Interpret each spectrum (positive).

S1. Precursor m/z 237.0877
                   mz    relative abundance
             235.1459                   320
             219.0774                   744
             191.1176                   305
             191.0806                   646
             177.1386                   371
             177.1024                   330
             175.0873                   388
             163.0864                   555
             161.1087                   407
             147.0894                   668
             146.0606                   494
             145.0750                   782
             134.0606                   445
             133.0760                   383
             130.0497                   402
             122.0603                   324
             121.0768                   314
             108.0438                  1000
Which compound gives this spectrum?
Best ion formula, uncertain: C11H13N2O4+. Estimated probability 0.81. Elutes at 0.6 min.
Peak assignments: 108.0438 = C6H6NO+ loss of C5H7NO3 | 121.0768 = C7H9N2+ loss of C4H4O4 | 122.0603 = C7H8NO+ loss of C4H5NO3 | 130.0497 = C5H8NO3+ loss of C6H5NO | 133.0760 = C8H9N2+ loss of C3H4O4 | 134.0606 = C8H8NO+ loss of C3H5NO3 | 145.0750 = C9H9N2+ loss of C2H4O4 | 146.0606 = C9H8NO+ loss of C2H5NO3 | 163.0864 = C9H11N2O+ loss of C2H2O3 | 175.0873 = C10H11N2O+ loss of CH2O3 | 191.0806 = C10H11N2O2+ loss of CH2O2 | 219.0774 = C11H11N2O3+ loss of H2O

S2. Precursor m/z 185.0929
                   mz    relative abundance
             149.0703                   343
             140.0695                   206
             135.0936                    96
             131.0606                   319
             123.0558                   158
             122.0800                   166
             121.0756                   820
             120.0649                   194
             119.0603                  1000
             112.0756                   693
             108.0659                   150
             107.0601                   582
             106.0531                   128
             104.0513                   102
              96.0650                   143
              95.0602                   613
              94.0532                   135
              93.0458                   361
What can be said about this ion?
Ion C8H13N2O3+, likely [M+H]+ of C8H12N2O3; structure open. Class: Diazines. Estimated probability 0.97. Elutes at 0.6 min.
Chance of each structure for C8H12N2O3 [M+H]+: 4-pyrazin-2-ylbutane-1,2,3-triol, OCC(O)C(O)Cc1cnccn1, p=49% | 3-[3-(hydroxymethyl)pyrazin-2-yl]propane-1,2-diol, OCc1nccnc1CC(O)CO, p=4% | not listed, p=47%
Peak assignments: 93.0458 = C5H5N2+ loss of C3H8O3 | 94.0532 = C5H6N2+• | 95.0602 = C5H7N2+ loss of C3H6O3 | 106.0531 = C6H6N2+• | 107.0601 = C6H7N2+ loss of C2H6O3 | 112.0756 = C6H10NO+ loss of C2H3NO2 | 119.0603 = C7H7N2+ loss of CH6O3 | 121.0756 = C7H9N2+ loss of CH2O2 + H2O | 123.0558 = C6H7N2O+ loss of C2H6O2 | 131.0606 = C8H7N2+ loss of 3 H2O | 140.0695 = C7H10NO2+ loss of CH3NO | 149.0703 = C8H9N2O+ loss of 2 H2O

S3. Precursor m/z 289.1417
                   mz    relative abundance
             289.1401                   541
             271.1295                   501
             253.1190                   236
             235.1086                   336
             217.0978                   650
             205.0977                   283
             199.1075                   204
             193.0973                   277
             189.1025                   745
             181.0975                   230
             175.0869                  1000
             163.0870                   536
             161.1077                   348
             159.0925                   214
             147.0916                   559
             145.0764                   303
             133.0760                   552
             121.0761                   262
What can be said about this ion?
Ion C12H21N2O6+, likely [M+H]+ of C12H20N2O6; structure open. Class: Diazines. Estimated probability 1.00. Elutes at 0.6 min.
Chance of each structure for C12H20N2O6 [M+H]+: 4-[6-(2,3,4-trihydroxybutyl)pyrazin-2-yl]butane-1,2,3-triol, OCC(O)C(O)Cc1cncc(CC(O)C(O)CO)n1, p=9% | 4-[5-(2,3,4-trihydroxybutyl)pyrazin-2-yl]butane-1,2,3-triol, OCC(O)C(O)Cc1cnc(CC(O)C(O)CO)cn1 (in silico), p=6% | not listed, p=85%
Peak assignments: 121.0761 = C7H9N2+ loss of C5H12O6 | 133.0760 = C8H9N2+ loss of C4H12O6 | 145.0764 = C9H9N2+ loss of C3H12O6 | 147.0916 = C9H11N2+ loss of C3H10O6 | 159.0925 = C10H11N2+ loss of C2H10O6 | 161.1077 = C10H13N2+ loss of C2H8O6 | 163.0870 = C9H11N2O+ loss of C3H10O5 | 175.0869 = C10H11N2O+ loss of C2H10O5 | 181.0975 = C9H13N2O2+ loss of C3H8O4 | 189.1025 = C11H13N2O+ loss of CH8O5 | 193.0973 = C10H13N2O2+ loss of C2H8O4 | 199.1075 = C9H15N2O3+ loss of C3H6O3 | 205.0977 = C11H13N2O2+ loss of CH8O4 | 217.0978 = C12H13N2O2+ loss of H8O4 | 235.1086 = C12H15N2O3+ loss of 3 H2O | 253.1190 = C12H17N2O4+ loss of 2 H2O | 271.1295 = C12H19N2O5+ loss of H2O | 289.1401 = precursor

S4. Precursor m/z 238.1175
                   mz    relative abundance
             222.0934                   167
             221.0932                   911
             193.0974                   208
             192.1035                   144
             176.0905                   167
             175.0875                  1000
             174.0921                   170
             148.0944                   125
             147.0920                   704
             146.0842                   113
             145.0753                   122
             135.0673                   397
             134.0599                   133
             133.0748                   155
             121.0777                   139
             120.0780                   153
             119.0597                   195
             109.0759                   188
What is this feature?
Best formula C11H15N3O3 as [M+H]+; not identified further. Elutes at 0.7 min.
Peak assignments: 109.0759 = C6H9N2+ loss of C5H7NO3 | 119.0597 = C7H7N2+ loss of C4H9NO3 | 133.0748 = C8H9N2+ loss of C3H7NO3 | 134.0599 = C8H8NO+ loss of C3H8N2O2 | 135.0673 = C8H9NO+• | 145.0753 = C9H9N2+ loss of C2H7NO3 | 146.0842 = C9H10N2+• | 147.0920 = C9H11N2+ loss of C2H5NO3 | 175.0875 = C10H11N2O+ loss of CH5NO2 | 193.0974 = C10H13N2O2+ loss of CH3NO | 221.0932 = C11H13N2O3+ loss of NH3

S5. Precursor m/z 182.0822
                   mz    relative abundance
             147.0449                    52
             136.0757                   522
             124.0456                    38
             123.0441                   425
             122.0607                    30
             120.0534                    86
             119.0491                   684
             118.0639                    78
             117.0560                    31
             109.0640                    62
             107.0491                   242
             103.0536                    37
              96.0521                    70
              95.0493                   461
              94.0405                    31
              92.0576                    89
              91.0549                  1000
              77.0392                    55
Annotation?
Putatively Tyrosine (C9H11NO3, [M+H]+): NC(Cc1ccc(O)cc1)C(=O)O. Class: Organic acids and derivatives > Carboxylic acids and derivatives. Elutes at 0.6 min.
Peak assignments: 77.0392 = C6H5+ phenyl | 91.0549 = C7H7+ benzyl/tropylium | 95.0493 = C6H7O+ (piece *c1ccc(O)cc1) | 107.0491 = C7H7O+ hydroxybenzyl | 109.0640 = C7H9O+ (piece *Cc1ccc(O)cc1) | 119.0491 = C8H7O+ loss of CH5NO2 | 123.0441 = C7H7O2+ loss of C2H5NO | 136.0757 = C8H10NO+ tyrosine immonium | 147.0449 = C9H7O2+ loss of H2O + NH3

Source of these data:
Organism or sample type: Solanum tuberosum
Instrument: maXis Impact
Sample metadata: strain: All Red; material: potato tuber; treatment: Chips; method: C18 reversed-phase, positive polarity, maXis Impact; flesh color: Red
Study: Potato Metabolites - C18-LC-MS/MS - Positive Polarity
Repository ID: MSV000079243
